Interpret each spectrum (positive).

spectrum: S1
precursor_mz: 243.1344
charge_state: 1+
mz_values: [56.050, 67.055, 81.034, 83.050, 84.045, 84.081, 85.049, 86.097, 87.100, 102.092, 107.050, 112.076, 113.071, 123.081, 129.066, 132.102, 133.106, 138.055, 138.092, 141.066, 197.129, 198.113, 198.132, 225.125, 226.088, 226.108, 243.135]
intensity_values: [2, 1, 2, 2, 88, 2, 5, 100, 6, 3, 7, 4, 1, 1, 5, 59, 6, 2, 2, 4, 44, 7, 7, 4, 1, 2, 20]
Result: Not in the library, but it fragments like Pyroglutamylvaline (CC(C)C(NC(=O)C1CCC(=O)N1)C(=O)O) offset by +14.0157 = +CH2. Formula C11H18N2O4, [M+H]+. Probably one more CH2 (methylated form or homolog); the site is not known. The link is tentative. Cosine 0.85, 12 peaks. RT 6.8 min.
Fragment ions: 56.050: C3H6N+; 84.045: C4H6NO+; 84.081: C5H10N+; 86.097: C5H12N+; 129.066: C5H9N2O2+; 132.102: C6H14NO2+; 138.092: C8H12NO+; 197.129: C10H17N2O2+ loss of CH2O2; 225.125: C11H17N2O3+ loss of H2O; 243.135: precursor

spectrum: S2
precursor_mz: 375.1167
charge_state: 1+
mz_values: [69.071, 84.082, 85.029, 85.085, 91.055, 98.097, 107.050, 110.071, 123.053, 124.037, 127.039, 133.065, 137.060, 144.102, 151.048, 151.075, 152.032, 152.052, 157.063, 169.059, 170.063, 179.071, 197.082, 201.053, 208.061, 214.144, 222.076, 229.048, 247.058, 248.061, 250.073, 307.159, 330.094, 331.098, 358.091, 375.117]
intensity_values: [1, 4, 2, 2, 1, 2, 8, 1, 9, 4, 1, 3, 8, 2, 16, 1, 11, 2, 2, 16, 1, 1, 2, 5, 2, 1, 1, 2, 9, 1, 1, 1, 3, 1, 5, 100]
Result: Ion C16H20N2NaO7+, likely [M+Na]+ of C16H20N2O7; structure open. (p = 0.98). RT 6.9 min.
Fragment ions: 84.082: C5H10N+; 85.029: C4H5O2+; 91.055: C7H7+; 98.097: C6H12N+; 107.050: C7H7O+; 123.053: C4H8N2NaO+; 124.037: C4H7NNaO2+; 127.039: C6H7O3+; 133.065: C9H9O+; 137.060: C8H9O2+; 144.102: C7H14NO2+; 151.048: C5H8N2NaO2+; 151.075: C9H11O2+; 152.032: C5H7NNaO3+; 157.063: C9H10NaO+; 169.059: C5H10N2NaO3+; 179.071: C10H11O3+; 197.082: C10H13O4+; 201.053: C10H10NaO3+; 208.061: C10H10NO4+; 229.048: C11H10NaO4+; 358.091: C16H17NNaO7+ loss of NH3; 375.117: precursor

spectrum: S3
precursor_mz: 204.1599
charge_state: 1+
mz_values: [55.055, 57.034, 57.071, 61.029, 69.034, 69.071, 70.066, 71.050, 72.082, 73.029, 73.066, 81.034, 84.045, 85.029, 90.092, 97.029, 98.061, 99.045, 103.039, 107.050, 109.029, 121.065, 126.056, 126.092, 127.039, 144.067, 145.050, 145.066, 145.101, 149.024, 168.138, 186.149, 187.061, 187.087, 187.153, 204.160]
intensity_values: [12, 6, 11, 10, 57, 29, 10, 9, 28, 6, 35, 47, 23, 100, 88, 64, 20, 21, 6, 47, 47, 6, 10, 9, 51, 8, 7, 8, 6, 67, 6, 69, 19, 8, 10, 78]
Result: Composition C10H22NO3+; not identified further. (p = 0.98). RT 6.8 min.
Fragment ions: 55.055: C4H7+; 57.034: C3H5O+; 57.071: C4H9+; 61.029: C2H5O2+; 69.034: C4H5O+; 69.071: C5H9+; 70.066: C4H8N+; 71.050: C4H7O+; 72.082: C4H10N+; 73.029: C3H5O2+; 73.066: C4H9O+; 81.034: C5H5O+; 84.045: C4H6NO+; 85.029: C4H5O2+; 90.092: C4H12NO+; 97.029: C5H5O2+; 98.061: C5H8NO+; 99.045: C5H7O2+; 103.039: C4H7O3+; 107.050: C7H7O+ loss of C3H15NO2; 126.092: C7H12NO+ loss of C3H10O2; 168.138: C10H18NO+ loss of 2 H2O; 186.149: C10H20NO2+ loss of H2O; 204.160: precursor

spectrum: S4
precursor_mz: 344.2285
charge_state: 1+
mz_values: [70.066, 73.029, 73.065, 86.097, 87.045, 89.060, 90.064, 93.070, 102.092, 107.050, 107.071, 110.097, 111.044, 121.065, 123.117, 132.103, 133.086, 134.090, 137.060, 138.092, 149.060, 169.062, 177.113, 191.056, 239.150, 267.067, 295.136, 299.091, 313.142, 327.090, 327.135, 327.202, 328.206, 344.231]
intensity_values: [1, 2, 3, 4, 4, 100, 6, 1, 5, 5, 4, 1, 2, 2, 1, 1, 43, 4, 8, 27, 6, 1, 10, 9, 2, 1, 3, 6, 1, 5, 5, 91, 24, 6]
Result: Composition C14H34NO8+; not identified further. (p = 1.00). RT 6.7 min.
Fragment ions: 87.045: C4H7O2+; 89.060: C4H9O2+; 107.050: C7H7O+; 107.071: C4H11O3+; 133.086: C6H13O3+; 137.060: C8H9O2+; 149.060: C9H9O2+; 177.113: C8H17O4+; 327.202: C14H31O8+ loss of NH3; 344.231: precursor

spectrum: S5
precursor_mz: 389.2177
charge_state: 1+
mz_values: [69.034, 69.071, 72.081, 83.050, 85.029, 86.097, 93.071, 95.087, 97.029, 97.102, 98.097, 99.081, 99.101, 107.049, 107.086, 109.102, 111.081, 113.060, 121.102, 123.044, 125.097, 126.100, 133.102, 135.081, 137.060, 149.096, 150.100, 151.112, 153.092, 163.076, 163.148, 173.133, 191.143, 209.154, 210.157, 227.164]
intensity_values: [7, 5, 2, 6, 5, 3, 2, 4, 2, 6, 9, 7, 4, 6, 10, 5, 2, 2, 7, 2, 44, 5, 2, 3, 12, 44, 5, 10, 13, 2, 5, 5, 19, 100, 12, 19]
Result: Ion C19H33O8+, likely [M+H]+ of C19H32O8; structure open. (p = 0.95). RT 6.8 min.
Fragment ions: 69.034: C4H5O+; 69.071: C5H9+; 83.050: C5H7O+; 85.029: C4H5O2+; 97.102: C7H13+; 99.081: C6H11O+; 107.049: C7H7O+; 107.086: C8H11+; 109.102: C8H13+; 121.102: C9H13+; 125.097: C8H13O+; 137.060: C8H9O2+; 149.096: C10H13O+; 151.112: C10H15O+; 153.092: C9H13O2+; 163.148: C12H19+; 173.133: C13H17+; 191.143: C13H19O+; 209.154: C13H21O2+; 227.164: C13H23O3+

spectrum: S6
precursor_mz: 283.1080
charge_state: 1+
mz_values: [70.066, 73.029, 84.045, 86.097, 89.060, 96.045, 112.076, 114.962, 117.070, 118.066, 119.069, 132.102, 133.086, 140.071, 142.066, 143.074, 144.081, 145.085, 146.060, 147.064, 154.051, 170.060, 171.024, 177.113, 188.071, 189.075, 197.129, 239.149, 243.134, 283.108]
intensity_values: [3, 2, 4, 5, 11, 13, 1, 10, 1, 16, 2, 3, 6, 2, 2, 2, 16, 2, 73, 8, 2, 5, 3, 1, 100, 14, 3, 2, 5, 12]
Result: Composition C16H15N2O3+; not identified further. (p = 0.94). RT 6.8 min.
Fragment ions: 96.045: C5H6NO+; 118.066: C8H8N+; 144.081: C10H10N+; 146.060: C9H8NO+; 170.060: C11H8NO+; 188.071: C11H10NO2+ loss of C5H5NO; 283.108: precursor
Structure candidates for C16H15N2O3 [M]+, most likely first: O=C(O)C(Cc1c[nH]c2ccccc12)[n+]1cccc(O)c1 (in silico) 0.23; not listed 0.77

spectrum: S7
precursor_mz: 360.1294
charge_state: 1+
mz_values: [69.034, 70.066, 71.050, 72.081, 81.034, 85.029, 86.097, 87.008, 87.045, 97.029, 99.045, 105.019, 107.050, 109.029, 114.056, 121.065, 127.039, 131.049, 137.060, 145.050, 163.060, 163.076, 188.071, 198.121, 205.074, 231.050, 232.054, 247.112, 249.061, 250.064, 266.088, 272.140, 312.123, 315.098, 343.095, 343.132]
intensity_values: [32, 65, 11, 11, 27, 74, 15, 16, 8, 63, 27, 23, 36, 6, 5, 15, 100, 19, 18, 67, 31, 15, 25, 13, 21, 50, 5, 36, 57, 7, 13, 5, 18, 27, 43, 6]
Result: Composition C15H22NO9+; not identified further. (p = 1.00). RT 6.9 min.
Fragment ions: 69.034: C4H5O+; 71.050: C4H7O+; 81.034: C5H5O+; 85.029: C4H5O2+; 87.008: C3H3O3+; 87.045: C4H7O2+; 97.029: C5H5O2+; 99.045: C5H7O2+; 105.019: C3H5O4+; 107.050: C7H7O+; 109.029: C6H5O2+; 121.065: C8H9O+; 127.039: C6H7O3+; 131.049: C9H7O+; 137.060: C8H9O2+; 145.050: C6H9O4+; 163.060: C6H11O5+; 163.076: C10H11O2+; 188.071: C11H10NO2+; 205.074: C11H11NO3+•; 231.050: C9H11O7+; 249.061: C9H13O8+; 266.088: C9H16NO8+ loss of C6H6O

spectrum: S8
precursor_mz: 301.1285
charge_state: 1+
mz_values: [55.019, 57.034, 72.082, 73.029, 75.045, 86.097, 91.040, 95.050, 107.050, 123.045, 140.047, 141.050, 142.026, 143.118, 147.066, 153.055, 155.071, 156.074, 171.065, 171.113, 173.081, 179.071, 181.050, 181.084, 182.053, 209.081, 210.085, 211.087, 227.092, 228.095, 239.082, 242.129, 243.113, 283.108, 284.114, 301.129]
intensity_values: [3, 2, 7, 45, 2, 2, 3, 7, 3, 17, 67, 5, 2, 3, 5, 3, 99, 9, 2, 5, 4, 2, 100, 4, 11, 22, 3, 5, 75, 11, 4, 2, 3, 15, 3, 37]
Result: Ion C14H21O7+, likely [M+H]+ of C14H20O7; structure open. (p = 0.95). RT 6.8 min.
Fragment ions: 73.029: C3H5O2+; 95.050: C6H7O+; 123.045: C7H7O2+; 140.047: C7H8O3+•; 147.066: C6H11O4+; 155.071: C8H11O3+; 173.081: C8H13O4+; 181.050: C9H9O4+; 209.081: C11H13O4+ loss of C3H8O3; 227.092: C11H15O5+ loss of C3H6O2; 301.129: precursor
Structure candidates for C14H20O7 [M+H]+, most likely first: COc1cc(C(=O)CCO)cc(OC)c1OC(CO)CO (in silico) 0.08; COc1cc(C(=O)CCOCC(O)CO)cc(OC)c1O (in silico) 0.06; not listed 0.86

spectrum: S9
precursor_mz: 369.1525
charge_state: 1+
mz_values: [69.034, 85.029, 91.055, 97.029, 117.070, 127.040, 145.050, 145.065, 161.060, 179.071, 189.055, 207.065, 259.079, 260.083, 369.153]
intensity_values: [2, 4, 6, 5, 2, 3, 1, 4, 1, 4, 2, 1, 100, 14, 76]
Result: Ion C16H26NaO8+, likely [M+Na]+ of C16H26O8; structure open. (p = 0.95). RT 6.9 min.
Fragment ions: 85.029: C4H5O2+; 91.055: C7H7+; 97.029: C5H5O2+; 145.065: C10H9O+; 179.071: C10H11O3+; 259.079: C9H16NaO7+; 369.153: precursor

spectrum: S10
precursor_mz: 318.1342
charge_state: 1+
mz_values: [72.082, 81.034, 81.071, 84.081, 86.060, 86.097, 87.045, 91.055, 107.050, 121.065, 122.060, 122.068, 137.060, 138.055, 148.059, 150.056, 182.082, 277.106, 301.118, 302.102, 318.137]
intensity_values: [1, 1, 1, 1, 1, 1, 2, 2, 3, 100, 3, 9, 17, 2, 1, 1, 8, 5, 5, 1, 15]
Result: Composition C17H20NO5+; not identified further. (p = 0.99). RT 6.8 min.
Fragment ions: 121.065: C8H9O+; 137.060: C8H9O2+; 182.082: C9H12NO3+; 318.137: precursor

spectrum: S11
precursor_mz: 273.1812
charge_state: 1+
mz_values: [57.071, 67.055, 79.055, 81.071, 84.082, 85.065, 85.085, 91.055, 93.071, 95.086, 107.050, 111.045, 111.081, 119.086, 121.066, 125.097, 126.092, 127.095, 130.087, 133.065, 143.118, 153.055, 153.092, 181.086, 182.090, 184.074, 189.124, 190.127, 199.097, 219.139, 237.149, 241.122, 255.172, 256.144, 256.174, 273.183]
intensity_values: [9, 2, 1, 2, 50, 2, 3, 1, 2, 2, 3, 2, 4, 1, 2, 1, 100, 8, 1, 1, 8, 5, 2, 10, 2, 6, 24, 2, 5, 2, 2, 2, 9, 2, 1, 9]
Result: Ion C13H25N2O4+, likely [M+H]+ of C13H24N2O4; structure open. Class: Carboxylic acids and derivatives. (p = 0.96). RT 6.9 min.
Fragment ions: 57.071: C4H9+; 84.082: C5H10N+; 126.092: C7H12NO+; 143.118: C7H15N2O+; 181.086: C10H13O3+ loss of C3H12N2O; 189.124: C8H17N2O3+ loss of C5H8O; 199.097: C10H15O4+ loss of C3H10N2; 255.172: C13H23N2O3+ loss of H2O; 273.183: precursor
Structure candidates for C13H24N2O4 [M+H]+, most likely first: CCCCC(=O)NC(CCCCNC(C)=O)C(=O)O (in silico) 0.15; 2-acetamido-6-(pentanoylamino)hexanoic acid, CCCCC(=O)NCCCCC(NC(C)=O)C(=O)O 0.10; CC(=O)NCCCCC(NC(=O)CC(C)C)C(=O)O (in silico) 0.03; not listed 0.72

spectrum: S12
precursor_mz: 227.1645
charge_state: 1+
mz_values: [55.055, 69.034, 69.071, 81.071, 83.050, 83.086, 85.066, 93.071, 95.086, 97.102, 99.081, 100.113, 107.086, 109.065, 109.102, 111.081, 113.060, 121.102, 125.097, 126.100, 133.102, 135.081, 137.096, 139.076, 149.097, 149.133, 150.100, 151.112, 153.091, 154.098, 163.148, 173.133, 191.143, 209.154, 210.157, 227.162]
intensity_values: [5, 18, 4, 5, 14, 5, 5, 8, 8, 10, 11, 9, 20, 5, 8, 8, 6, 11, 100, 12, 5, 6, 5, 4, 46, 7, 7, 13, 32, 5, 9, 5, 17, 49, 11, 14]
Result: Composition C13H23O3+; not identified further. (p = 1.00). RT 6.8 min.
Fragment ions: 55.055: C4H7+; 69.034: C4H5O+; 69.071: C5H9+; 81.071: C6H9+; 83.050: C5H7O+; 83.086: C6H11+; 85.066: C5H9O+; 93.071: C7H9+; 95.086: C7H11+; 97.102: C7H13+; 99.081: C6H11O+; 107.086: C8H11+; 109.065: C7H9O+; 109.102: C8H13+; 111.081: C7H11O+; 113.060: C6H9O2+; 121.102: C9H13+; 125.097: C8H13O+; 133.102: C10H13+ loss of C3H10O3; 137.096: C9H13O+ loss of C4H10O2; 149.097: C10H13O+ loss of C3H10O2; 149.133: C11H17+ loss of C2H6O3; 151.112: C10H15O+ loss of C3H8O2; 153.091: C9H13O2+ loss of C4H10O; 163.148: C12H19+ loss of CH2O2 + H2O; 173.133: C13H17+ loss of 3 H2O; 191.143: C13H19O+ loss of 2 H2O; 209.154: C13H21O2+ loss of H2O

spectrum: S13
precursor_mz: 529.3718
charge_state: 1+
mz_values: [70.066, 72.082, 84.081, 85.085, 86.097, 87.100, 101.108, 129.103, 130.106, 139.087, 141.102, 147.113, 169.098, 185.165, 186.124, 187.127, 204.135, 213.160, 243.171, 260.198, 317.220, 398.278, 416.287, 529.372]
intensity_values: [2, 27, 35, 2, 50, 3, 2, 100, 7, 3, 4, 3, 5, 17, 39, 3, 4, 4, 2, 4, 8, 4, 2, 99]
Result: Ion C25H49N6O6+, likely [M+H]+ of C25H48N6O6; structure open. (p = 1.00). RT 6.8 min.
Fragment ions: 72.082: C4H10N+; 84.081: C5H10N+; 86.097: C5H12N+; 129.103: C6H13N2O+; 169.098: C8H13N2O2+; 185.165: C10H21N2O+; 186.124: C8H16N3O2+; 204.135: C8H18N3O3+; 213.160: C11H21N2O2+; 317.220: C14H29N4O4+; 529.372: precursor

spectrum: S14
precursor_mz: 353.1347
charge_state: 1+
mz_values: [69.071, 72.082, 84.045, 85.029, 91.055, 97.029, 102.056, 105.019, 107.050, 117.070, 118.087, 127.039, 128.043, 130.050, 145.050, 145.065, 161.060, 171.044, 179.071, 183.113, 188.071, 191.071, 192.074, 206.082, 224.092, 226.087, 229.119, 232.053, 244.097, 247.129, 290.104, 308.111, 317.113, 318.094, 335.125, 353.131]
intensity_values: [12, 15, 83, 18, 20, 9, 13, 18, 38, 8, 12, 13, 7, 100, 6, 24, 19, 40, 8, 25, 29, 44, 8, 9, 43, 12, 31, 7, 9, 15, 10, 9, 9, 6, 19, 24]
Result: Ion C16H21N2O7+, likely [M+H]+ of C16H20N2O7; structure open. (p = 0.97). RT 6.9 min.
Fragment ions: 69.071: C5H9+; 72.082: C4H10N+; 84.045: C4H6NO+; 85.029: C4H5O2+; 91.055: C7H7+; 97.029: C5H5O2+; 102.056: C4H8NO2+; 105.019: C3H5O4+; 107.050: C7H7O+; 117.070: C9H9+; 118.087: C5H12NO2+; 127.039: C6H7O3+; 130.050: C5H8NO3+; 145.050: C6H9O4+; 145.065: C10H9O+; 161.060: C10H9O2+; 171.044: C11H7O2+; 179.071: C10H11O3+; 183.113: C9H15N2O2+; 188.071: C11H10NO2+; 191.071: C11H11O3+; 206.082: C11H12NO3+; 224.092: C11H14NO4+; 226.087: C14H12NO2+; 229.119: C10H17N2O4+; 244.097: C14H14NO3+; 290.104: C15H16NO5+ loss of CH5NO2; 335.125: C16H19N2O6+ loss of H2O

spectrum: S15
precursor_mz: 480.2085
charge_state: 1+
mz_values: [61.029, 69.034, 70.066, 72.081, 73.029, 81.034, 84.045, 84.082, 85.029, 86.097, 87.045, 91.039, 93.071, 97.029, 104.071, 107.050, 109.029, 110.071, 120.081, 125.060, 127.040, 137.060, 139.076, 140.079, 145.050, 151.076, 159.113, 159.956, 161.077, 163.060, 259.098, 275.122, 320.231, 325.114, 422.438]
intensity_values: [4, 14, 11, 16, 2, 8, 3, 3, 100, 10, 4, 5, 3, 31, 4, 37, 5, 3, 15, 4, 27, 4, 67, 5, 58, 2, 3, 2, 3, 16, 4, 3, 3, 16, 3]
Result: Ion C20H34NO12+, likely [M+NH4]+ of C20H30O12; structure open. (p = 0.96). RT 6.8 min.
Fragment ions: 61.029: C2H5O2+; 69.034: C4H5O+; 81.034: C5H5O+; 85.029: C4H5O2+; 91.039: C3H7O3+; 97.029: C5H5O2+; 107.050: C7H7O+; 109.029: C6H5O2+; 127.040: C6H7O3+; 137.060: C8H9O2+; 139.076: C8H11O2+; 145.050: C6H9O4+; 163.060: C6H11O5+; 325.114: C12H21O10+
Structure candidates for C20H30O12 [M+NH4]+, most likely first: COc1cc(C)ccc1OC1OC(COC2OC(CO)C(O)C(O)C2O)C(O)C(O)C1O (in silico) 0.16; Cc1cc(OC2OC(CO)C(O)C(O)C2O)c(OC2OC(CO)C(O)C(O)C2O)cc1C 0.03; not listed 0.81

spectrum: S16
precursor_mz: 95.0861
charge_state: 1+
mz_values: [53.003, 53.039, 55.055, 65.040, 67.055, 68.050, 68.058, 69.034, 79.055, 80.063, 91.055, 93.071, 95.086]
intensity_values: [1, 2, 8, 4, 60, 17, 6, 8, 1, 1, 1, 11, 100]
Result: Composition C7H11+; not identified further. (p = 1.00). RT 6.9 min.
Fragment ions: 55.055: C4H7+ loss of C3H4; 65.040: C5H5+ loss of C2H6; 67.055: C5H7+ loss of C2H4; 95.086: precursor

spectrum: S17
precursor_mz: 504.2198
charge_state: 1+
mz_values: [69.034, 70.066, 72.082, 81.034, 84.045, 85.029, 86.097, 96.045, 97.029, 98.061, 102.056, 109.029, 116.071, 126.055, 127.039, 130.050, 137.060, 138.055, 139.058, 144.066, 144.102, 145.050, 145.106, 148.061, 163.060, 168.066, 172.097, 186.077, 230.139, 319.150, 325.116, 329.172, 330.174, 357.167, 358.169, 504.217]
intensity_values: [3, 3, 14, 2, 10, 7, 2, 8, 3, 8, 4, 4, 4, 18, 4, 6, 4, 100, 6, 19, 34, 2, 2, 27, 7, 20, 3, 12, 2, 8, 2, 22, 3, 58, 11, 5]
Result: Ion C21H34N3O11+, likely [M+H]+ of C21H33N3O11; structure open. (p = 0.91). RT 6.8 min.
Fragment ions: 72.082: C4H10N+; 84.045: C4H6NO+; 85.029: C4H5O2+; 96.045: C5H6NO+; 98.061: C5H8NO+; 102.056: C4H8NO2+; 126.055: C6H8NO2+; 127.039: C6H7O3+; 130.050: C5H8NO3+; 138.055: C7H8NO2+; 144.066: C6H10NO3+; 144.102: C7H14NO2+; 148.061: C5H10NO4+; 163.060: C6H11O5+; 168.066: C8H10NO3+; 186.077: C8H12NO4+; 329.172: C15H25N2O6+; 357.167: C16H25N2O7+; 504.217: precursor
Structure candidates for C21H33N3O11 [M+H]+, most likely first: CC(=O)NC1C2OCC(O2)C(O)C1OC(C)C(=O)NC(C(=O)NC(CCC(=O)O)C(=O)O)C(C)C (in silico) 0.14; not listed 0.86

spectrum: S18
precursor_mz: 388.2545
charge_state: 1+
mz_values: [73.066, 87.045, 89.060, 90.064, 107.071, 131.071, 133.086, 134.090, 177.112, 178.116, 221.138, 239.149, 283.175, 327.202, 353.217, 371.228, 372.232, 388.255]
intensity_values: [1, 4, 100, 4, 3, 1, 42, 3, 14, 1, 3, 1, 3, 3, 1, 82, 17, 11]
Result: [M+NH4]+ of C16H34O9: Octaethylene glycol, OCCOCCOCCOCCOCCOCCOCCOCCO. Class: Organooxygen compounds. (p = 0.91). RT 6.9 min.
Fragment ions: 87.045: C4H7O2+; 89.060: C4H9O2+ from *CCOCCO; 133.086: C6H13O3+ from *CCOCCOCCO; 177.112: C8H17O4+ from *CCOCCOCCOCCO; 371.228: C16H35O9+ loss of NH3; 388.255: precursor
Structure candidates for C16H34O9 [M+NH4]+, most likely first: Octaethylene glycol, OCCOCCOCCOCCOCCOCCOCCOCCO 0.91; not listed 0.09

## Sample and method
Species: Cyrtopodium glutiniferum
Acquired on: Q Exactive Plus
Preparation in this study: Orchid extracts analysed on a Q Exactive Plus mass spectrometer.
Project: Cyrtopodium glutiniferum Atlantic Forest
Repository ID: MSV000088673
